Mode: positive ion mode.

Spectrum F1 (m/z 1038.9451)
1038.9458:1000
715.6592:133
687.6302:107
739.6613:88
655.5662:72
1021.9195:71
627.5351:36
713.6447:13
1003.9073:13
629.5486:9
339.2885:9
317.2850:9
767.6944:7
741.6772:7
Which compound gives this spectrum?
Tentative composition C67H124NO6+. It comes off at 685 s.
Annotated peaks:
m/z 317.2850 C22H37O+
m/z 339.2885 C21H39O3+
m/z 627.5351 C41H71O4+
m/z 629.5486 C41H73O4+
m/z 655.5662 C43H75O4+
m/z 687.6302 C45H83O4+
m/z 713.6447 C47H85O4+
m/z 715.6592 C47H87O4+
m/z 739.6613 C49H87O4+
m/z 741.6772 C49H89O4+
m/z 767.6944 C51H91O4+
m/z 1003.9073 C67H119O5+ loss of H2O + NH3
m/z 1021.9195 C67H121O6+ loss of NH3
m/z 1038.9458 C67H124NO6+ precursor

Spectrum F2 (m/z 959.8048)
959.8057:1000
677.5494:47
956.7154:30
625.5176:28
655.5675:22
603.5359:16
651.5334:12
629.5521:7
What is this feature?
Tentative composition C61H108NaO6+. It comes off at 644 s.
Annotated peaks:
m/z 603.5359 C39H71O4+
m/z 629.5521 C41H73O4+
m/z 655.5675 C43H75O4+
m/z 959.8057 C61H108NaO6+ precursor

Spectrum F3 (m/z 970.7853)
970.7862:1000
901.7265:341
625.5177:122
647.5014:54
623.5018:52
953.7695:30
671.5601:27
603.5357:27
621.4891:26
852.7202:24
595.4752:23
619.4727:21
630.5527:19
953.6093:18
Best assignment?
triacylglycerol; TG 60:11; C63H100O6; [M+NH4]+. It comes off at 609 s.
Annotated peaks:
m/z 603.5357 C39H71O4+
m/z 619.4727 C41H63O4+
m/z 623.5018 C41H67O4+
m/z 625.5177 C41H69O4+
m/z 647.5014 C43H67O4+
m/z 671.5601 C43H75O5+
m/z 852.7202 C58H94NO3+
m/z 901.7265 C59H97O6+ loss of C4H7N
m/z 970.7862 C63H104NO6+ precursor

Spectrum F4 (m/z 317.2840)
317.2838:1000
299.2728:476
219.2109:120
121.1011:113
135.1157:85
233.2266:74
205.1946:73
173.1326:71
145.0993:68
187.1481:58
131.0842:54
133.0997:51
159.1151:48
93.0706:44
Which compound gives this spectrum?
Composition C22H37O+; not identified further. Class: Fatty Acyls. (p = 1.00). It comes off at 645 s.
Annotated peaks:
m/z 93.0706 C7H9+
m/z 121.1011 C9H13+
m/z 135.1157 C10H15+
m/z 173.1326 C13H17+
m/z 187.1481 C14H19+
m/z 205.1946 C15H25+
m/z 219.2109 C16H27+ loss of C6H10O
m/z 233.2266 C17H29+ loss of C5H8O
m/z 299.2728 C22H35+ loss of H2O
m/z 317.2838 C22H37O+ precursor

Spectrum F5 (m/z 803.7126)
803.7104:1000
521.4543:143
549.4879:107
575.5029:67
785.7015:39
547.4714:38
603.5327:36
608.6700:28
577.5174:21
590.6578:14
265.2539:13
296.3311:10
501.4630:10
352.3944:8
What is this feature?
Tentative composition C51H95O6+. It comes off at 608 s.
Annotated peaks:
m/z 501.4630 C34H61O2+
m/z 521.4543 C33H61O4+
m/z 547.4714 C35H63O4+
m/z 549.4879 C35H65O4+
m/z 575.5029 C37H67O4+
m/z 577.5174 C37H69O4+
m/z 603.5327 C39H71O4+
m/z 785.7015 C51H93O5+ loss of H2O
m/z 803.7104 C51H95O6+ precursor

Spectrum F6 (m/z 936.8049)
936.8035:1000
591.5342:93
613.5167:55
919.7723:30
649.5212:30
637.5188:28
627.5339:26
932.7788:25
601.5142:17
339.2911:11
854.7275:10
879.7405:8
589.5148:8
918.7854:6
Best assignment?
[M+NH4]+ of TG 57:7, C60H102O6 (rule-based lipid annotation). It comes off at 626 s.
Annotated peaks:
m/z 339.2911 C24H37N+•
m/z 589.5148 C38H69O4+
m/z 591.5342 C38H71O4+
m/z 601.5142 C39H69O4+
m/z 613.5167 C40H69O4+
m/z 627.5339 C41H71O4+
m/z 637.5188 C42H69O4+
m/z 649.5212 C43H69O4+
m/z 879.7405 C57H99O6+ loss of C3H7N
m/z 918.7854 C60H104NO5+ loss of H2O
m/z 919.7723 C60H103O6+ loss of NH3
m/z 936.8035 C60H106NO6+ precursor

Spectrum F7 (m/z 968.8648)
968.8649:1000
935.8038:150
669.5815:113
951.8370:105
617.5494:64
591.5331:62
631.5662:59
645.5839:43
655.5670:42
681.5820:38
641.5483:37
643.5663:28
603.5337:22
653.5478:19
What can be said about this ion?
Level 3: TG 59:5 | C62H110O6 | [M+NH4]+. It comes off at 652 s.
Annotated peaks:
m/z 591.5331 C38H71O4+
m/z 603.5337 C39H71O4+
m/z 617.5494 C40H73O4+
m/z 631.5662 C41H75O4+
m/z 641.5483 C42H73O4+
m/z 643.5663 C42H75O4+
m/z 645.5839 C42H77O4+
m/z 653.5478 C43H73O4+
m/z 655.5670 C43H75O4+
m/z 669.5815 C44H77O4+
m/z 681.5820 C45H77O4+
m/z 951.8370 C62H111O6+ loss of NH3
m/z 968.8649 C62H114NO6+ precursor

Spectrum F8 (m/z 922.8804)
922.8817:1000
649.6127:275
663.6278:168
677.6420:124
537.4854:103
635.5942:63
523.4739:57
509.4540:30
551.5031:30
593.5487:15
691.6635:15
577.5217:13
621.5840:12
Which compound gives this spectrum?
Level 3: TG 55:0 | C58H112O6 | [M+NH4]+. It comes off at 684 s.
Annotated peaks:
m/z 509.4540 C32H61O4+
m/z 523.4739 C33H63O4+
m/z 537.4854 C34H65O4+
m/z 551.5031 C35H67O4+
m/z 593.5487 C38H73O4+
m/z 621.5840 C40H77O4+
m/z 635.5942 C41H79O4+
m/z 649.6127 C42H81O4+
m/z 663.6278 C43H83O4+
m/z 677.6420 C44H85O4+
m/z 922.8817 C58H116NO6+ precursor

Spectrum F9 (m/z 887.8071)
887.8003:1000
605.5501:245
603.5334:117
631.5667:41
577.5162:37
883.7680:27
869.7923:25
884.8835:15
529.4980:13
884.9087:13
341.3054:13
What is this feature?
Ion C57H107O6+, likely [M+H]+ of C57H106O6; structure open. Class: Glycerolipids. (p = 0.96). It comes off at 651 s.
Annotated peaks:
m/z 341.3054 C21H41O3+
m/z 529.4980 C36H65O2+
m/z 577.5162 C37H69O4+
m/z 603.5334 C39H71O4+
m/z 605.5501 C39H73O4+
m/z 631.5667 C41H75O4+
m/z 869.7923 C57H105O5+ loss of H2O
m/z 887.8003 C57H107O6+ precursor

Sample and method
Organism or sample type: Homo sapiens
Treatment: oleic acid
Time: 24 h
Material: cells
Method: QTOF positive mode
Strain: Huh7 Lok cell line
Genotype: PPP1R3B overexpression
Dose: 200 uM
Medium: delipidated serum DMEM
Dataset: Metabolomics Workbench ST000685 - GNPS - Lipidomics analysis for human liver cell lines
